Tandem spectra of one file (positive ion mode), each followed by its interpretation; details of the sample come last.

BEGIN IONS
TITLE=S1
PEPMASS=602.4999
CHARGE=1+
279.2321 999 C18H31O2+
95.0856 682 C7H11+
81.0701 646 C6H9+
109.1015 449 C8H13+
297.2427 412 C18H33O3+
123.1172 296 C9H15+
261.2215 289 C18H29O+
121.1016 286
67.0546 286 C5H7+
135.1173 235 C10H15+
97.1013 234 C7H13+
83.0857 212 C6H11+
69.0702 198 C5H9+
161.1326 194 C12H17+
280.2354 183
147.1173 179 C11H15+
217.1954 161 C16H25+
253.2165 157 C16H29O2+
137.1330 153 C10H17+
235.2059 141 C16H27O+
107.0858 140 C8H11+
133.1017 139 C10H13+
93.0700 126 C7H9+
243.2110 121 C18H27+
165.1277 117 C11H17O+
179.1435 105 C12H19O+
111.1171 100 C8H15+
119.0859 100 C9H11+
149.1328 86 C11H17+
298.2461 85
55.0548 74 C4H7+
151.1485 73 C11H19+
105.0701 65 C8H9+
173.1329 65 C13H17+
567.4625 64 C34H63O6+ (loss of H2O + NH3)
85.0649 63 C5H9O+
END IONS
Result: The ion is C34H68NO7+. Eluted at 326 s.

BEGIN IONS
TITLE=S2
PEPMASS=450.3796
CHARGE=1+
95.0857 999 C7H11+
97.1014 827 C7H13+
75.0444 770 C3H7O2+
81.0701 680 C6H9+
109.1015 587 C8H13+
83.0858 526 C6H11+
57.0340 459 C3H5O+
111.1171 397 C8H15+
123.1172 340 C9H15+
69.0703 309 C5H9+
67.0546 278 C5H7+
110.0815 227
249.2580 209
137.1331 192 C10H17+
267.2686 191
57.0704 190 C4H9+
71.0859 172 C5H11+
103.0392 147 C4H7O3+
125.1329 120 C9H17+
55.0548 119 C4H7+
85.1014 93 C6H13+
93.0548 83 C3H9O3+
151.1485 74 C11H19+
96.0891 71
98.1047 57
250.2613 55
110.1049 49
165.1641 45 C12H21+
82.0735 44
447.3473 42
139.1488 41 C10H19+
268.2722 41
341.3055 38
84.0891 37
85.0287 36
112.1205 35
END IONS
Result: Likely formula C24H48O6 ([M+NH4]+, ion C24H52NO6+). Eluted at 327 s.

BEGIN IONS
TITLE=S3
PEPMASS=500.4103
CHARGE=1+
95.0856 999 C7H11+
109.1015 652 C8H13+
163.1483 629 C12H19+
203.1799 604 C15H23+
135.1173 514 C10H15+
423.3625 507 C30H47O+ (loss of C2H7NO2)
121.1015 479
149.1328 446 C11H17+
107.0857 445 C8H11+
111.0807 425 C7H11O+
161.1326 400 C12H17+
189.1644 381 C14H21+
175.1485 378 C13H19+
441.3731 365 C30H49O2+ (loss of C2H5NO)
215.1797 352 C16H23+
229.1953 346 C17H25+
133.1017 342 C10H13+
177.1642 341 C13H21+
81.0701 319 C6H9+
247.2059 311 C17H27O+
119.0859 306 C9H11+
147.1173 299 C11H15+
201.1646 294 C15H21+
123.1172 287 C9H15+
217.1953 273 C16H25+
221.1902 265 C15H25O+
219.1746 235 C15H23O+
233.1902 212 C16H25O+
159.1170 206 C12H15+
207.1748 196 C14H23O+
191.1800 194 C14H23+
195.1751 187 C13H23O+
93.0700 184 C7H9+
424.3659 171
187.1487 162 C14H19+
173.1329 160 C13H17+
END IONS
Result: Tentative composition C32H54NO3+. Eluted at 329 s.

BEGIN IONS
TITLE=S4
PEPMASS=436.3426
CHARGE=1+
91.0543 999 C7H7+
131.0861 988 C10H11+
81.0701 959 C6H9+
93.0700 936 C7H9+
105.0702 882 C8H9+
95.0857 873 C7H11+
119.0860 862 C9H11+
67.0547 809 C5H7+
117.0702 709 C9H9+
145.1017 679 C11H13+
133.1017 633 C10H13+
79.0545 625 C6H7+
107.0858 595 C8H11+
121.1016 595
57.0340 554 C3H5O+
143.0861 534 C11H11+
171.1172 532 C13H15+
159.1171 469 C12H15+
129.0704 466 C10H9+
157.1014 431 C12H13+
109.1015 409 C8H13+
173.1330 406 C13H17+
185.1332 352 C14H17+
69.0703 349 C5H9+
147.1173 348 C11H15+
135.1174 334 C10H15+
123.0445 330 C7H7O2+
183.1175 276 C14H15+
169.1016 270 C13H13+
161.1327 266 C12H17+
117.0550 259 C5H9O3+
312.1598 256
103.0392 248 C4H7O3+
187.1488 218 C14H19+
213.1645 213 C16H21+
55.0548 204 C4H7+
END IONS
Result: The ion is C26H46NO4+. Eluted at 330 s.

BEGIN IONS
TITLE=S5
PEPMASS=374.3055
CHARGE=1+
121.0652 999 C8H9O+
62.0605 974 C2H8NO+
95.0857 315 C7H11+
81.0701 313 C6H9+
138.0920 298 C8H12NO+
374.3057 276 precursor
93.0701 248 C7H9+
121.1017 227
67.0546 202 C5H7+
107.0858 185 C8H11+
119.0860 168 C9H11+
109.1015 167 C8H13+
79.0545 161 C6H7+
69.0703 150 C5H9+
133.1018 140 C10H13+
91.0544 139 C7H7+
105.0702 130 C8H9+
131.0860 130 C10H11+
145.1016 129 C11H13+
135.1174 120 C10H15+
333.1515 109
83.0857 92 C6H11+
147.1173 90 C11H15+
159.1171 86 C12H15+
122.0688 83
161.1328 81 C12H17+
173.1331 81 C13H17+
149.0966 76 C10H13O+
55.0548 73 C4H7+
97.1014 69 C7H13+
149.1329 67 C11H17+
123.1174 64 C9H15+
117.0703 60 C9H9+
357.2791 57 C24H37O2+ (loss of NH3)
175.1486 57 C13H19+
163.1483 57 C12H19+
END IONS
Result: NAE 22:5, C24H39NO2, [M+H]+; N-acylethanolamine by its class-specific fragments. Eluted at 331 s.

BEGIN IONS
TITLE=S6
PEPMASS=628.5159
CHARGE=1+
81.0702 999 C6H9+
279.2323 982 C18H31O2+
95.0857 953 C7H11+
109.1016 648 C8H13+
67.0547 537 C5H7+
121.1016 437
135.1174 437 C10H15+
123.1173 417 C9H15+
261.2217 339 C18H29O+
297.2430 333 C18H33O3+
107.0858 274 C8H11+
83.0858 240 C6H11+
277.2167 239 C18H29O2+
97.1014 232 C7H13+
161.1328 231 C12H17+
93.0701 224 C7H9+
147.1174 216 C11H15+
69.0703 209 C5H9+
133.1017 198 C10H13+
149.1329 195 C11H17+
137.1331 177 C10H17+
243.2112 166 C18H27+
173.1178 163 C9H17O3+
165.1278 156 C11H17O+
179.1435 133 C12H19O+
79.0545 132 C6H7+
280.2356 128
119.0860 118 C9H11+
55.0548 116 C4H7+
85.0650 112 C5H9O+
295.2273 111 C18H31O3+
105.0702 110 C8H9+
173.1331 108 C13H17+
131.0862 108 C10H11+
125.0966 107 C8H13O+
259.2061 106 C18H27O+
END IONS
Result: Likely formula C36H66O7 ([M+NH4]+, ion C36H70NO7+). Eluted at 333 s.

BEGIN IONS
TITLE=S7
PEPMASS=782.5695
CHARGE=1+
146.9823 999 C2H5NaO4P+
86.0966 452 C5H12N+
184.0741 248
95.0857 91 C7H11+
599.5020 87 C37H68NaO4+
57.0704 73 C4H9+
81.0701 68 C6H9+
83.0858 59 C6H11+
71.0859 57 C5H11+
69.0703 53 C5H9+
109.1016 48 C8H13+
85.1014 45 C6H13+
600.5049 41
97.1014 40 C7H13+
67.0547 40
577.5192 38
71.0733 33
723.4951 32
59.0497 30
135.1173 25
123.1172 23
188.0092 23
87.1000 21
121.1016 21
782.5688 21 precursor
55.0548 21
147.9857 20
93.0701 20
107.0859 17
578.5227 16
724.4967 16
111.1172 15
125.0004 13
79.0545 13
164.9925 11
601.5115 11
END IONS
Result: [M+Na]+ of PC 34:1, C42H82NO8P. Eluted at 334 s.

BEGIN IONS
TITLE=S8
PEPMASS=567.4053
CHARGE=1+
95.0857 999 C7H11+
81.0701 604 C6H9+
201.1647 600 C15H21+
131.0708 593 C6H11O3+
109.1015 553 C8H13+
60.0449 533
423.3627 494 C30H47O+
203.1801 471 C15H23+
107.0858 463 C8H11+
121.1016 457
135.1174 410 C10H15+
282.2795 369
145.0500 342 C6H9O4+
119.0860 335 C9H11+
133.1017 329 C10H13+
69.0703 310 C5H9+
111.0808 292 C7H11O+
161.1327 288 C12H17+
149.1328 277 C11H17+
147.1173 273 C11H15+
177.1643 272 C13H21+
101.0236 269 C4H5O3+
123.1173 268 C9H15+
127.0394 246 C6H7O3+
189.1645 243 C14H21+
300.2903 239
159.1172 237 C12H15+
163.1483 234 C12H19+
67.0546 222 C5H7+
93.0701 214 C7H9+
83.0858 213 C6H11+
339.2900 212 C21H39O3+
424.3660 211
97.1014 211 C7H13+
217.1956 209 C16H25+
105.0702 201 C8H9+
END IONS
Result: The ion is C36H55O5+. Class: Prenol lipids. Eluted at 337 s.

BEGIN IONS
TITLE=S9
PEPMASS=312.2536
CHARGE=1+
140.1440 999 C9H18N+
198.1498 981 C11H20NO2+
62.0605 932 C2H8NO+
252.2325 721 C16H30NO+ (loss of C2H4O2)
70.0655 582 C4H8N+
312.2539 522 precursor
81.0701 514 C6H9+
95.0857 444 C7H11+
71.0859 308 C5H11+
67.0546 254 C5H7+
57.0704 252 C4H9+
84.0446 226 C4H6NO+
109.1016 225 C8H13+
180.1388 197 C11H18NO+
83.0857 187 C6H11+
123.1173 182 C9H15+
55.0548 163 C4H7+
69.0703 161 C5H9+
97.1014 150 C7H13+
85.1014 145 C6H13+
253.2361 138
58.0293 131 C2H4NO+
297.2793 128
93.0701 127 C7H9+
107.0858 122 C8H11+
135.1174 122 C10H15+
199.1535 117
121.1016 112
141.1473 110
168.1750 103 C11H22N+
156.1023 97 C8H14NO2+
170.1182 95 C9H16NO2+
279.2321 92
182.1911 90 C12H24N+
162.1278 85 C11H16N+
147.1174 82 C11H15+
END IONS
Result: Tentative composition C18H34NO3+. Eluted at 338 s.

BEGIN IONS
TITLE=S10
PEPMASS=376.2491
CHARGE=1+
121.0653 999 C8H9O+
138.0920 304 C8H12NO+
335.1676 229
376.2490 185 precursor
81.0702 136 C6H9+
95.0857 132 C7H11+
57.0704 109 C4H9+
67.0547 106 C5H7+
69.0703 100 C5H9+
71.0859 98 C5H11+
93.0701 89 C7H9+
122.0686 86
89.0599 70
107.0858 70 C8H11+
336.1711 67
79.0545 64 C6H7+
109.1015 64 C8H13+
337.1678 63
110.0604 62 C6H8NO+
105.0702 58 C8H9+
91.0544 56 C7H7+
62.0605 55 C2H8NO+
179.1437 54 C12H19O+
119.0861 54 C9H11+
121.1017 52
83.0858 48 C6H11+
135.1176 47 C10H15+
85.1014 47 C6H13+
123.0810 44 C8H11O+
333.1520 44
55.0548 43 C4H7+
133.1017 41 C10H13+
75.0445 39
57.0340 38
94.0653 37
97.1014 37
END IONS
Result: Tentative composition C22H34NO4+. Eluted at 338 s.

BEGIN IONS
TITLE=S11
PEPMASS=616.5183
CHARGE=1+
279.2321 999 C18H31O2+
81.0701 994 C6H9+
95.0856 982 C7H11+
109.1015 556 C8H13+
67.0546 496 C5H7+
123.1172 376 C9H15+
121.1015 342
297.2427 330 C18H33O3+
135.1173 315 C10H15+
217.1953 301 C16H25+
261.2215 283 C18H29O+
97.1013 278 C7H13+
83.0857 278 C6H11+
235.2059 277 C16H27O+
69.0702 268 C5H9+
137.1330 233 C10H17+
147.1172 228 C11H15+
280.2354 211
161.1326 207 C12H17+
133.1016 194 C10H13+
107.0857 192 C8H11+
285.2426 176 C17H33O3+
93.0700 174 C7H9+
119.0859 133 C9H11+
253.2164 133 C16H29O2+
111.1171 131 C8H15+
149.1328 130 C11H17+
243.2110 123 C18H27+
165.1277 112 C11H17O+
173.1329 108 C13H17+
151.1484 106 C11H19+
55.0547 105 C4H7+
179.1435 98 C12H19O+
338.2693 95 C20H36NO3+
151.1120 86 C10H15O+
79.0545 85 C6H7+
END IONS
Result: Likely formula C35H66O7 ([M+NH4]+, ion C35H70NO7+). Class: Fatty Acyls. Eluted at 339 s.

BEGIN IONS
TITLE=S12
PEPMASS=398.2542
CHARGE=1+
398.2542 999 precursor
110.0604 916 C6H8NO+
180.1388 706 C11H18NO+
352.2488 332 C20H34NO4+ (loss of CH2O2)
234.1492 303 C14H20NO2+
80.0497 300 C5H6N+
94.0653 215 C6H8N+
106.0654 192 C7H8N+
380.2436 168 C21H34NO5+ (loss of H2O)
81.0701 165 C6H9+
96.0445 157 C5H6NO+
334.2381 153 C20H32NO3+ (loss of CH2O2 + H2O)
162.1279 152 C11H16N+
109.0526 149 C6H7NO+•
95.0857 143 C7H11+
120.0812 135 C8H10N+
67.0546 128 C5H7+
252.1599 122 C14H22NO3+
55.0548 116 C4H7+
93.0701 110 C7H9+
109.1015 107 C8H13+
82.0654 105 C5H8N+
98.0602 104 C5H8NO+
69.0703 102 C5H9+
107.0732 94 C7H9N+•
238.1440 94 C13H20NO3+
83.0858 89 C6H11+
181.1421 89
353.2522 83
134.0969 81 C9H12N+
79.0545 79 C6H7+
206.1545 75 C13H20NO+
107.0858 71 C8H11+
188.1440 71 C13H18N+
124.0762 65 C7H10NO+
316.2275 61 C20H30NO2+ (loss of CH6O4)
END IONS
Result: The ion is C21H36NO6+. Eluted at 340 s.

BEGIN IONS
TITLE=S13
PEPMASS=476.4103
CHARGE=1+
109.1015 999 C8H13+
95.0857 957 C7H11+
107.0858 856 C8H11+
81.0701 806 C6H9+
121.1016 773
135.1174 639 C10H15+
165.0914 544 C10H13O2+
93.0701 528 C7H9+
147.1173 506 C11H15+
133.1017 489 C10H13+
119.0860 470 C9H11+
123.1172 419 C9H15+
69.0703 397 C5H9+
105.0702 382 C8H9+
149.1329 360 C11H17+
159.1171 335 C12H15+
161.1327 325 C12H17+
145.1017 280 C11H13+
175.1486 275 C13H19+
173.1330 229 C13H17+
189.1645 227 C14H21+
67.0546 200 C5H7+
83.0857 195 C6H11+
187.1489 194 C14H19+
127.1123 175 C8H15O+
201.1647 169 C15H21+
71.0495 165 C4H7O+
163.1483 160 C12H19+
125.0966 145 C8H13O+
177.1643 143 C13H21+
137.1331 139 C10H17+
97.1014 138 C7H13+
79.0545 127 C6H7+
215.1799 124 C16H23+
131.0861 121 C10H11+
55.0548 119 C4H7+
END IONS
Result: Likely formula C30H50O3 ([M+NH4]+, ion C30H54NO3+). Eluted at 341 s.

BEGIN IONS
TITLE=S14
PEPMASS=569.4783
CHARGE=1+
97.1013 999 C7H13+
83.0857 765 C6H11+
69.0702 682 C5H9+
95.0857 617 C7H11+
81.0701 603 C6H9+
253.2165 583 C16H29O2+
217.1954 562 C16H25+
235.2059 552 C16H27O+
111.1171 504 C8H15+
121.1016 465
135.1173 464 C10H15+
263.2372 389 C18H31O+
109.1015 384 C8H13+
281.2478 343 C18H33O2+
147.1172 311 C11H15+
133.1017 299 C10H13+
161.1326 286 C12H17+
245.2266 280 C18H29+
149.1328 245 C11H17+
123.1172 244 C9H15+
55.0547 236 C4H7+
67.0546 233 C5H7+
107.0858 213 C8H11+
119.0859 207 C9H11+
57.0704 205 C4H9+
165.1277 191 C11H17O+
93.0700 183 C7H9+
179.1435 181 C12H19O+
125.1329 179 C9H17+
175.1486 179 C13H19+
151.1120 167 C10H15O+
137.1330 149 C10H17+
163.1483 148 C12H19+
139.1123 146 C9H15O+
153.1277 135 C10H17O+
137.0966 131 C9H13O+
END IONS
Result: Tentative composition C34H65O6+. Eluted at 342 s.

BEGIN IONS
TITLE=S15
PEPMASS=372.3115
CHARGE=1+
103.0392 999 C4H7O3+
252.2690 972 C17H34N+
57.0341 489 C3H5O+
60.0449 414 C2H6NO+
95.0857 395 C7H11+
81.0702 373 C6H9+
280.2639 361 C18H34NO+ (loss of C3H8O3)
69.0703 237 C5H9+
109.1016 232 C8H13+
70.0655 230 C4H8N+
83.0858 215 C6H11+
67.0547 209 C5H7+
253.2725 183
129.0551 172 C6H9O3+
97.1014 159 C7H13+
55.0548 125 C4H7+
123.1173 109 C9H15+
107.0858 95 C8H11+
57.0704 93 C4H9+
281.2673 90
72.0448 86 C3H6NO+
71.0859 81 C5H11+
93.0701 80 C7H9+
121.1017 79
105.0701 76 C8H9+
263.2372 74 C18H31O+
111.1172 67 C8H15+
133.1017 61 C10H13+
119.0860 59 C9H11+
96.0891 58
135.1174 56 C10H15+
75.0444 55 C3H7O2+
88.1123 54 C5H14N+
104.0425 51
372.3115 49 precursor
98.0603 47 C5H8NO+
END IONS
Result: Tentative composition C21H42NO4+. Eluted at 345 s.

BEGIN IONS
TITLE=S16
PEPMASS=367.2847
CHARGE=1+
349.2742 999 C22H37O3+ (loss of H2O)
331.2636 430 C22H35O2+ (loss of 2 H2O)
179.1436 392 C12H19O+
350.2776 280
303.2684 175 C21H35O+ (loss of CH2O2 + H2O)
293.2116 163 C18H29O3+ (loss of C4H10O)
99.0806 144 C6H11O+
71.0859 144 C5H11+
123.0808 144 C8H11O+
81.0701 143 C6H9+
95.0857 141 C7H11+
332.2670 131
251.2008 119 C16H27O2+
69.0703 103 C5H9+
133.1018 94 C10H13+
83.0857 87 C6H11+
121.1016 83
107.0858 80 C8H11+
109.1015 80 C8H13+
93.0700 80 C7H9+
135.1173 68 C10H15+
67.0546 66 C5H7+
321.2793 65 C21H37O2+ (loss of CH2O2)
119.0860 65 C9H11+
149.1328 55 C11H17+
147.1173 54 C11H15+
293.2839 54 C20H37O+ (loss of C2H2O3)
97.1013 51 C7H13+
153.1277 51 C10H17O+
123.1173 46 C9H15+
105.0702 46 C8H9+
180.1464 44
175.1487 43 C13H19+
135.0810 42 C9H11O+
367.2834 41 precursor
161.1324 40
END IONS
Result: Likely formula C22H38O4 ([M+H]+, ion C22H39O4+). Eluted at 348 s.

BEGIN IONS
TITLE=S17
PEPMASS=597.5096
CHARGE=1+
97.1014 999 C7H13+
83.0858 846 C6H11+
263.2373 720 C18H31O+
69.0703 717 C5H9+
81.0701 710 C6H9+
95.0857 644 C7H11+
281.2479 632 C18H33O2+
111.1171 562 C8H15+
109.1015 495 C8H13+
245.2268 481 C18H29+
121.1016 384
135.1174 384 C10H15+
149.1329 360 C11H17+
147.1173 332 C11H15+
161.1327 309 C12H17+
57.0704 293 C4H9+
133.1016 284 C10H13+
67.0546 278 C5H7+
282.2795 277
123.1173 270 C9H15+
93.0701 252 C7H9+
163.1483 250 C12H19+
55.0548 247 C4H7+
145.0863 231 C7H13O3+
60.0449 219
107.0858 219 C8H11+
175.1486 218 C13H19+
310.3115 216
119.0860 212 C9H11+
71.0859 204 C5H11+
125.1329 170 C9H17+
165.1278 159 C11H17O+
105.0701 153 C8H9+
151.1121 152 C10H15O+
179.1436 150 C12H19O+
97.0650 141 C6H9O+
END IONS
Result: The ion is C36H69O6+. Eluted at 351 s.

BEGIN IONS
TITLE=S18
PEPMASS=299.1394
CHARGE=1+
299.1395 999 precursor
271.1445 152 C16H19N2O2+ (loss of CO)
255.1131 149 C15H15N2O2+ (loss of C2H4O)
225.1027 47 C14H13N2O+ (loss of C3H6O2)
240.1263 47 C15H16N2O+•
239.1182 47 C15H15N2O+ (loss of C2H4O2)
284.1162 45 C16H16N2O3+•
212.1317 42 C14H16N2+•
257.1288 37 C15H17N2O2+ (loss of C2H2O)
272.1482 34
211.1238 31 C14H15N2+ (loss of C3H4O3)
254.1177 26 C16H16NO2+ (loss of CH3NO)
227.1184 25 C14H15N2O+ (loss of C3H4O2)
283.1082 24 C16H15N2O3+ (loss of CH4)
253.1951 17
198.1168 15
255.1493 15 C16H19N2O+ (loss of CO2)
226.1108 14
95.0858 14 C7H11+
255.2111 14
282.1124 13 C17H16NO3+ (loss of NH3)
69.0702 13 C5H9+
62.0606 12 C2H8NO+
197.1083 12 C13H13N2+
57.0704 12 C4H9+
240.0894 11
81.0701 11 C6H9+
238.1231 11 C16H16NO+ (loss of CH3NO2)
256.1208 11
97.1014 11 C7H13+
258.1327 10
282.2797 9
241.0974 9 C14H13N2O2+ (loss of C3H6O)
121.1015 9
67.0546 9 C5H7+
109.1015 9 C8H13+
END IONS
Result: Tentative composition C17H19N2O3+. Eluted at 357 s.

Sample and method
Organism: Mus musculus
Acquired on: Q Exactive
Run details: material: feces
Dataset: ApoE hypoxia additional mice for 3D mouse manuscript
